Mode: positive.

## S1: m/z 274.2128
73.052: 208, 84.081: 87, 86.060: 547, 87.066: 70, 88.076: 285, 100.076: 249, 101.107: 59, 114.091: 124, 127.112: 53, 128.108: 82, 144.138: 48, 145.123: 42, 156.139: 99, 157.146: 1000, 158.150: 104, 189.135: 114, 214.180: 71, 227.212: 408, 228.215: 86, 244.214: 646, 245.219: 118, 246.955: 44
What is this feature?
C13H27N3O3, seen as [M+H]+. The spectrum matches Fragin, CCCCCCCC(=O)NCC(C(C)C)[N+]([O-])=NO (MSI level 2). (Organic nitrogen compounds > Organonitrogen compounds). Observed at 9.3 min.
Peaks: 214.180 C12H24NO2+ loss of CH4N2O | 156.139 C9H18NO+ from *CNC(=O)CCCCCCC | 145.123 C8H17O2+ | 144.138 C8H18NO+ from *NC(=O)CCCCCCC | 127.112 C8H15O+ from *C(=O)CCCCCCC | 114.091 C6H12NO+ | 101.107 C5H13N2+ | 100.076 C5H10NO+ | 88.076 C4H10NO+ | 86.060 C4H8NO+ | 84.081 C5H10N+

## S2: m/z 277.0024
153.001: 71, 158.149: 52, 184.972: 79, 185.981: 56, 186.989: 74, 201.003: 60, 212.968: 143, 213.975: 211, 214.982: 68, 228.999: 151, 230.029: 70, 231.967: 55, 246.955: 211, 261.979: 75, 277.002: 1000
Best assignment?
Ion C10H13O3S3+, likely [M+H]+ of C10H12O3S3; structure open. Likely class: Phenols. Observed at 9.4 min.
Peaks: 277.002 C10H13O3S3+ (precursor) | 261.979 C9H10O3S3+• | 246.955 C8H7O3S3+ loss of C2H6 | 231.967 C8H8O2S3+• | 228.999 C9H9O3S2+ loss of CH4S | 213.975 C8H6O3S2+• | 212.968 C8H5O3S2+ loss of C2H8S | 201.003 C8H9O2S2+ loss of C2H4OS | 186.989 C7H7O2S2+ loss of C3H6OS | 185.981 C7H6O2S2+• | 184.972 C7H5O2S2+ loss of C3H8OS | 153.001 C7H5O2S+

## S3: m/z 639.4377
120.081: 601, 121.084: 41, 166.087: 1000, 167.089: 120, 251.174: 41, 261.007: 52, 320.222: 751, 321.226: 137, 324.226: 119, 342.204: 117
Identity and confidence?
Composition C38H59N2O6+; not identified further. Likely class: Carboxylic acids and derivatives. Observed at 11.3 min.
Peaks: 342.204 C18H30O6+• | 320.222 C19H30NO3+ | 166.087 C9H12NO2+ | 120.081 C8H10N+

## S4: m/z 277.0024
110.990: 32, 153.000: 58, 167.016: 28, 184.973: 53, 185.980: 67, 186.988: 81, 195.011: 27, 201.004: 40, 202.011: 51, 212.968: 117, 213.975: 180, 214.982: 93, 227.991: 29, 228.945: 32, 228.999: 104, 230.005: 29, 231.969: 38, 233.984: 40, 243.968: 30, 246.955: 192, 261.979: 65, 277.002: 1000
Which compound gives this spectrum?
Ion C10H13O3S3+, likely [M+H]+ of C10H12O3S3; structure open. Observed at 9.7 min.
Peaks: 277.002 C10H13O3S3+ (precursor) | 261.979 C9H10O3S3+• | 246.955 C8H7O3S3+ loss of C2H6 | 243.968 C9H8O2S3+• | 233.984 C8H10O2S3+• | 231.969 C8H8O2S3+• | 228.999 C9H9O3S2+ loss of CH4S | 228.945 C8H5O2S3+ loss of C2H8O | 227.991 C9H8O3S2+• | 214.982 C8H7O3S2+ loss of C2H6S | 213.975 C8H6O3S2+• | 212.968 C8H5O3S2+ loss of C2H8S | 202.011 C8H10O2S2+• | 201.004 C8H9O2S2+ loss of C2H4OS | 195.011 C9H7O3S+ loss of CH6S2 | 186.988 C7H7O2S2+ loss of C3H6OS | 185.980 C7H6O2S2+• | 184.973 C7H5O2S2+ loss of C3H8OS | 167.016 C8H7O2S+ | 153.000 C7H5O2S+ | 110.990 C5H3OS+

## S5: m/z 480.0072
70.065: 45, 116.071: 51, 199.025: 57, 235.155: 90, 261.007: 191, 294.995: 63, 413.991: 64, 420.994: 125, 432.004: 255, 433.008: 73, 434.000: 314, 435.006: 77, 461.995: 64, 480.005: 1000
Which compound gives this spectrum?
Precursor ion composition C17H6ClF3N7O5+; no structure assigned. Observed at 9.9 min.

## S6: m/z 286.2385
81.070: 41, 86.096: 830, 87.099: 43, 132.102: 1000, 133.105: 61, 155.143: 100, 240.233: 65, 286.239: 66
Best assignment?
Composition C16H32NO3+; not identified further. Likely class: Carboxylic acids and derivatives. Observed at 11.1 min.
Peaks: 286.239 C16H32NO3+ (precursor) | 240.233 C15H30NO+ loss of CH2O2 | 155.143 C10H19O+ | 132.102 C6H14NO2+ | 86.096 C5H12N+ | 81.070 C6H9+

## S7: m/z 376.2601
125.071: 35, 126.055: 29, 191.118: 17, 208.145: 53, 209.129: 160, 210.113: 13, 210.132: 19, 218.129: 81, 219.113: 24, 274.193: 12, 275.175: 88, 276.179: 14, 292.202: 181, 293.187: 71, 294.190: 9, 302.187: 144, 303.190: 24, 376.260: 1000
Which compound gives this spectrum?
Composition C21H34N3O3+; not identified further. Likely class: Benzene and substituted derivatives. Observed at 9.4 min.
Peaks: 376.260 C21H34N3O3+ (precursor) | 302.187 C17H24N3O2+ loss of C4H10O | 293.187 C19H23N3+• | 292.202 C16H26N3O2+ loss of C5H8O | 275.175 C16H23N2O2+ | 219.113 C12H15N2O2+ | 218.129 C12H16N3O+ | 210.113 C11H16NO3+ | 209.129 C11H17N2O2+ | 208.145 C11H18N3O+ | 191.118 C11H15N2O+ | 126.055 C6H8NO2+ | 125.071 C6H9N2O+

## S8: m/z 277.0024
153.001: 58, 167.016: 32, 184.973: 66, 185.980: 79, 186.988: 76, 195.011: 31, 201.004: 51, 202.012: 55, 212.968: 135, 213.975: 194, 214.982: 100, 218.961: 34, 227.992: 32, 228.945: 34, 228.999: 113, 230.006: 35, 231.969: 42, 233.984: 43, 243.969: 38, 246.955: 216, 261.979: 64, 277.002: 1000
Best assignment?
Ion C10H13O3S3+, likely [M+H]+ of C10H12O3S3; structure open. Observed at 9.7 min.
Peaks: 277.002 C10H13O3S3+ (precursor) | 261.979 C9H10O3S3+• | 246.955 C8H7O3S3+ loss of C2H6 | 243.969 C9H8O2S3+• | 233.984 C8H10O2S3+• | 231.969 C8H8O2S3+• | 230.006 C9H10O3S2+• | 228.999 C9H9O3S2+ loss of CH4S | 228.945 C8H5O2S3+ loss of C2H8O | 227.992 C9H8O3S2+• | 218.961 C7H7O2S3+ loss of C3H6O | 214.982 C8H7O3S2+ loss of C2H6S | 213.975 C8H6O3S2+• | 212.968 C8H5O3S2+ loss of C2H8S | 202.012 C8H10O2S2+• | 201.004 C8H9O2S2+ loss of C2H4OS | 195.011 C9H7O3S+ loss of CH6S2 | 186.988 C7H7O2S2+ loss of C3H6OS | 185.980 C7H6O2S2+• | 184.973 C7H5O2S2+ loss of C3H8OS | 167.016 C8H7O2S+ | 153.001 C7H5O2S+

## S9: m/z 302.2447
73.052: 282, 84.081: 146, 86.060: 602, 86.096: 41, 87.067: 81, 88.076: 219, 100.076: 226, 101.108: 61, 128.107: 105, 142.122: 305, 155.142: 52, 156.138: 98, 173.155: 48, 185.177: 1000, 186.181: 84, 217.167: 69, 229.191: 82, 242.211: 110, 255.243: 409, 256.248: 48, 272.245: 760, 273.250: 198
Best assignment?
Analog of Fragin (CCCCCCCC(=O)NCC(C(C)C)[N+]([O-])=NO); mass difference +28.0313, +C2H4. That gives C15H31N3O3 ([M+H]+). Likely change: C2H4 more (chain two carbons longer, or two methyls). Observed at 11.1 min.
Peaks: 242.211 C14H28NO2+ loss of CH4N2O | 229.191 C12H25N2O2+ loss of C3H7NO | 156.138 C9H18NO+ | 155.142 C10H19O+ | 142.122 C8H16NO+ | 128.107 C7H14NO+ | 101.108 C5H13N2+ | 100.076 C5H10NO+ | 88.076 C4H10NO+ | 86.096 C5H12N+ | 86.060 C4H8NO+ | 84.081 C5H10N+

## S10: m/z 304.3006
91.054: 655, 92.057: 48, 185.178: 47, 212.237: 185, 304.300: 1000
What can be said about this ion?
[M]+ of C21H38N: Benzododecinium, CCCCCCCCCCCC[N+](C)(C)Cc1ccccc1, or an isomer much like it. Likely class: Benzene and substituted derivatives. Observed at 11.6 min.
Chance of each structure for C21H38N [M]+: Benzododecinium, CCCCCCCCCCCC[N+](C)(C)Cc1ccccc1, p=91% | other, p=9%
Peaks: 304.300 C21H38N+ (precursor) | 212.237 C14H30N+ loss of C7H8 | 91.054 C7H7+

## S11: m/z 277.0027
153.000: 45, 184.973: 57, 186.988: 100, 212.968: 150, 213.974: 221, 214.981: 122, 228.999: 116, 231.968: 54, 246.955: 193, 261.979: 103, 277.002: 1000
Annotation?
Ion C10H13O3S3+, likely [M+H]+ of C10H12O3S3; structure open. Likely class: Phenols. Observed at 10.0 min.
Peaks: 277.002 C10H13O3S3+ (precursor) | 261.979 C9H10O3S3+• | 246.955 C8H7O3S3+ loss of C2H6 | 231.968 C8H8O2S3+• | 228.999 C9H9O3S2+ loss of CH4S | 213.974 C8H6O3S2+• | 212.968 C8H5O3S2+ loss of C2H8S | 186.988 C7H7O2S2+ loss of C3H6OS | 184.973 C7H5O2S2+ loss of C3H8OS | 153.000 C7H5O2S+

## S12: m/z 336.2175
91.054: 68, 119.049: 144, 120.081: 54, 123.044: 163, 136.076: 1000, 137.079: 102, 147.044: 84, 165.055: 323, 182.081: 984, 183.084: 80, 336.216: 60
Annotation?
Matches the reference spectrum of C10:0 N-Acyl Tyrosine. Formula C19H29NO4, ion [M+H]+, structure CCCCCCCCCC(=O)NC(Cc1ccc(O)cc1)C(=O)O. Isomers are not excluded. (Carboxylic acids and derivatives). Observed at 9.6 min.
Peaks: 336.216 C19H30NO4+ (precursor) | 182.081 C9H12NO3+ from *NC(Cc1ccc(O)cc1)C(=O)O | 165.055 C9H9O3+ from *C(Cc1ccc(O)cc1)C(=O)O | 147.044 C9H7O2+ | 136.076 C8H10NO+ tyrosine immonium | 123.044 C7H7O2+ | 119.049 C8H7O+ | 91.054 C7H7+ benzyl/tropylium

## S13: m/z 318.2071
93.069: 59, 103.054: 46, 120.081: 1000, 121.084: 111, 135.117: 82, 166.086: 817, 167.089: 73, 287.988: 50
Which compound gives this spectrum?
Composition C19H28NO3+; not identified further. Likely class: Carboxylic acids and derivatives. Observed at 10.5 min.
Peaks: 166.086 C9H12NO2+ | 135.117 C10H15+ | 120.081 C8H10N+ | 103.054 C8H7+ | 93.069 C7H9+

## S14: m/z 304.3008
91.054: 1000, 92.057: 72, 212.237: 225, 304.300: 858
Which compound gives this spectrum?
[M]+ of C21H38N: Benzododecinium, CCCCCCCCCCCC[N+](C)(C)Cc1ccccc1, or an isomer much like it. Likely class: Benzene and substituted derivatives. Observed at 11.8 min.
Chance of each structure for C21H38N [M]+: Benzododecinium, CCCCCCCCCCCC[N+](C)(C)Cc1ccccc1, p=95% | other, p=5%
Peaks: 304.300 C21H38N+ (precursor) | 212.237 C14H30N+ loss of C7H8 | 91.054 C7H7+

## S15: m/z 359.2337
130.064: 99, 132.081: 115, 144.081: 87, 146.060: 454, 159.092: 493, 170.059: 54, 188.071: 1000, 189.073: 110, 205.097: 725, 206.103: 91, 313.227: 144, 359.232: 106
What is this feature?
C21H30N2O3, seen as [M+H]+. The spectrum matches C10:0 N-Acyl Tryptophan, O=C(CCCCCCCCC)NC(Cc1c[nH]c2ccccc12)C(=O)O (MSI level 2). Observed at 11.0 min.
Peaks: 359.232 C21H31N2O3+ (precursor) | 313.227 C20H29N2O+ loss of CH2O2 | 205.097 C11H13N2O2+ from *NC(Cc1c[nH]c2ccccc12)C(=O)O | 188.071 C11H10NO2+ from *C(Cc1c[nH]c2ccccc12)C(=O)O | 170.059 C11H8NO+ | 159.092 C10H11N2+ tryptophan immonium | 146.060 C9H8NO+ | 144.081 C10H10N+ | 132.081 C9H10N+ from *Cc1c[nH]c2ccccc12 | 130.064 C9H8N+ indolylmethyl (quinolinium)

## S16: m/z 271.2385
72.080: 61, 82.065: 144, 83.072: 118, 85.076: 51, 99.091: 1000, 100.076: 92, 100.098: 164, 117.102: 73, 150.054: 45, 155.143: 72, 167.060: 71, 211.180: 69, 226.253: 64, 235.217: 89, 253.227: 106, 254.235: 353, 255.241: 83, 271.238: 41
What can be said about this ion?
Ion C15H31N2O2+, likely [M+H]+ of C15H30N2O2; structure open. Observed at 10.6 min.
Peaks: 271.238 C15H31N2O2+ (precursor) | 253.227 C15H29N2O+ loss of H2O | 235.217 C15H27N2+ loss of 2 H2O | 211.180 C12H23N2O+ loss of C3H8O | 155.143 C10H19O+ | 117.102 C5H13N2O+ | 100.076 C5H10NO+ | 99.091 C5H11N2+ | 85.076 C4H9N2+ | 82.065 C5H8N+ | 72.080 C4H10N+

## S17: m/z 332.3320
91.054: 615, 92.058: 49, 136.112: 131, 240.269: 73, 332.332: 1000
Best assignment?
[M]+ of C23H42N: Benzyl-dimethyl-tetradecylammonium, CCCCCCCCCCCCCC[N+](C)(C)Cc1ccccc1, or an isomer much like it. Likely class: Benzene and substituted derivatives. Observed at 12.7 min.
Chance of each structure for C23H42N [M]+: Benzyl-dimethyl-tetradecylammonium, CCCCCCCCCCCCCC[N+](C)(C)Cc1ccccc1, p=96% | other, p=4%
Peaks: 332.332 C23H42N+ (precursor) | 136.112 C9H14N+ | 91.054 C7H7+

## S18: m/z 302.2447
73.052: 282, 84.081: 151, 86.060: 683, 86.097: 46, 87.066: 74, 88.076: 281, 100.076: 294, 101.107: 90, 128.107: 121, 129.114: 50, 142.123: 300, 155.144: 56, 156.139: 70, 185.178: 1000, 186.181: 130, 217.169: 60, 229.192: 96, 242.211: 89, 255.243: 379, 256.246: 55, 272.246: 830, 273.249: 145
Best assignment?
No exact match. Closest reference: Fragin, CCCCCCCC(=O)NCC(C(C)C)[N+]([O-])=NO ([M+H]+ 274.2125), shifted by +28.0313 (+C2H4). That gives C15H31N3O3 ([M+H]+). Most simply C2H4 more (chain two carbons longer, or two methyls), position undetermined. Observed at 11.1 min.
Peaks: 242.211 C14H28NO2+ loss of CH4N2O | 229.192 C12H25N2O2+ loss of C3H7NO | 156.139 C9H18NO+ | 155.144 C10H19O+ | 142.123 C8H16NO+ | 128.107 C7H14NO+ | 101.107 C5H13N2+ | 100.076 C5H10NO+ | 88.076 C4H10NO+ | 86.097 C5H12N+ | 86.060 C4H8NO+ | 84.081 C5H10N+

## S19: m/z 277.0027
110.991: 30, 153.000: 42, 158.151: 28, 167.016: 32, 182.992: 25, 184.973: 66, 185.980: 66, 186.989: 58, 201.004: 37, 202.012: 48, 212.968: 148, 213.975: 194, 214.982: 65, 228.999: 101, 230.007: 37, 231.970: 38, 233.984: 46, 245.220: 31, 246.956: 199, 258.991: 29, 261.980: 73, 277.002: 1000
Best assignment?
Ion C10H13O3S3+, likely [M+H]+ of C10H12O3S3; structure open. Likely class: Phenols. Observed at 9.5 min.
Peaks: 277.002 C10H13O3S3+ (precursor) | 258.991 C10H11O2S3+ loss of H2O | 246.956 C8H7O3S3+ loss of C2H6 | 233.984 C8H10O2S3+• | 228.999 C9H9O3S2+ loss of CH4S | 213.975 C8H6O3S2+• | 212.968 C8H5O3S2+ loss of C2H8S | 202.012 C8H10O2S2+• | 201.004 C8H9O2S2+ loss of C2H4OS | 186.989 C7H7O2S2+ loss of C3H6OS | 185.980 C7H6O2S2+• | 184.973 C7H5O2S2+ loss of C3H8OS | 182.992 C8H7OS2+ loss of C2H6O2S | 167.016 C8H7O2S+ | 153.000 C7H5O2S+ | 110.991 C5H3OS+

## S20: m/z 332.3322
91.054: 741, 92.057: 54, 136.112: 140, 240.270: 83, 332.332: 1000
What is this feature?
[M]+ of C23H42N: Benzyl-dimethyl-tetradecylammonium, CCCCCCCCCCCCCC[N+](C)(C)Cc1ccccc1, or an isomer much like it. Likely class: Benzene and substituted derivatives. Observed at 12.8 min.
Chance of each structure for C23H42N [M]+: Benzyl-dimethyl-tetradecylammonium, CCCCCCCCCCCCCC[N+](C)(C)Cc1ccccc1, p=96% | other, p=4%
Peaks: 332.332 C23H42N+ (precursor) | 136.112 C9H14N+ | 91.054 C7H7+

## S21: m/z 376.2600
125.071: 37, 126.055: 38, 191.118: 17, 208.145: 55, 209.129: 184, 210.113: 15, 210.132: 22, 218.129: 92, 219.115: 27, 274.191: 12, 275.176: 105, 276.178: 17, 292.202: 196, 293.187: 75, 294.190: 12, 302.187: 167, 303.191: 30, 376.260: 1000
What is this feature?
Composition C21H34N3O3+; not identified further. Likely class: Benzene and substituted derivatives. Observed at 9.6 min.
Peaks: 376.260 C21H34N3O3+ (precursor) | 302.187 C17H24N3O2+ loss of C4H10O | 292.202 C16H26N3O2+ loss of C5H8O | 275.176 C16H23N2O2+ | 274.191 C16H24N3O+ | 218.129 C12H16N3O+ | 210.113 C11H16NO3+ | 209.129 C11H17N2O2+ | 208.145 C11H18N3O+ | 191.118 C11H15N2O+ | 126.055 C6H8NO2+ | 125.071 C6H9N2O+

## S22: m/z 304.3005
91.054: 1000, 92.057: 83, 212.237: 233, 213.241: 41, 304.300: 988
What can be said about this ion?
[M]+ of C21H38N: Benzododecinium, CCCCCCCCCCCC[N+](C)(C)Cc1ccccc1, or an isomer much like it. Likely class: Benzene and substituted derivatives. Observed at 11.6 min.
Chance of each structure for C21H38N [M]+: Benzododecinium, CCCCCCCCCCCC[N+](C)(C)Cc1ccccc1, p=92% | other, p=8%
Peaks: 304.300 C21H38N+ (precursor) | 212.237 C14H30N+ loss of C7H8 | 91.054 C7H7+

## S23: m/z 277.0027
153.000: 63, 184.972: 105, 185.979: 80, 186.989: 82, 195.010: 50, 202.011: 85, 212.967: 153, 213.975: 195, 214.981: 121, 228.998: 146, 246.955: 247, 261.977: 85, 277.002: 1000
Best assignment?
Ion C10H13O3S3+, likely [M+H]+ of C10H12O3S3; structure open. Likely class: Phenols. Observed at 9.9 min.
Peaks: 277.002 C10H13O3S3+ (precursor) | 246.955 C8H7O3S3+ loss of C2H6 | 228.998 C9H9O3S2+ loss of CH4S | 213.975 C8H6O3S2+• | 212.967 C8H5O3S2+ loss of C2H8S | 202.011 C8H10O2S2+• | 195.010 C9H7O3S+ loss of CH6S2 | 185.979 C7H6O2S2+• | 184.972 C7H5O2S2+ loss of C3H8OS | 153.000 C7H5O2S+

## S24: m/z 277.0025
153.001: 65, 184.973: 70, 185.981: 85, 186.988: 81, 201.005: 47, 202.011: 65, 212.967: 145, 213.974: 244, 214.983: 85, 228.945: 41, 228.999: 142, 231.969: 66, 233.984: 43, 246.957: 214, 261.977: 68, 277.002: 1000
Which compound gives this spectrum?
Ion C10H13O3S3+, likely [M+H]+ of C10H12O3S3; structure open. Likely class: Phenols. Observed at 9.9 min.
Peaks: 277.002 C10H13O3S3+ (precursor) | 233.984 C8H10O2S3+• | 231.969 C8H8O2S3+• | 228.999 C9H9O3S2+ loss of CH4S | 228.945 C8H5O2S3+ loss of C2H8O | 214.983 C8H7O3S2+ loss of C2H6S | 213.974 C8H6O3S2+• | 212.967 C8H5O3S2+ loss of C2H8S | 202.011 C8H10O2S2+• | 201.005 C8H9O2S2+ loss of C2H4OS | 186.988 C7H7O2S2+ loss of C3H6OS | 185.981 C7H6O2S2+• | 184.973 C7H5O2S2+ loss of C3H8OS | 153.001 C7H5O2S+

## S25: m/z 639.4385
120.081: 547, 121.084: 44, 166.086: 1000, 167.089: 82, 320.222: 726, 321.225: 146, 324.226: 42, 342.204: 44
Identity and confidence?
Composition C38H59N2O6+; not identified further. Likely class: Carboxylic acids and derivatives. Observed at 11.3 min.
Peaks: 320.222 C19H30NO3+ | 166.086 C9H12NO2+ | 120.081 C8H10N+

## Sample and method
Species: Burkholderia
Instrument: impact
Extract: solid-phase extraction
Strain: Burkholderia cenocepacia K56-2
Medium: LB
Genotype: hmgA variant
Data set: Burkholderia trimethoprim LB
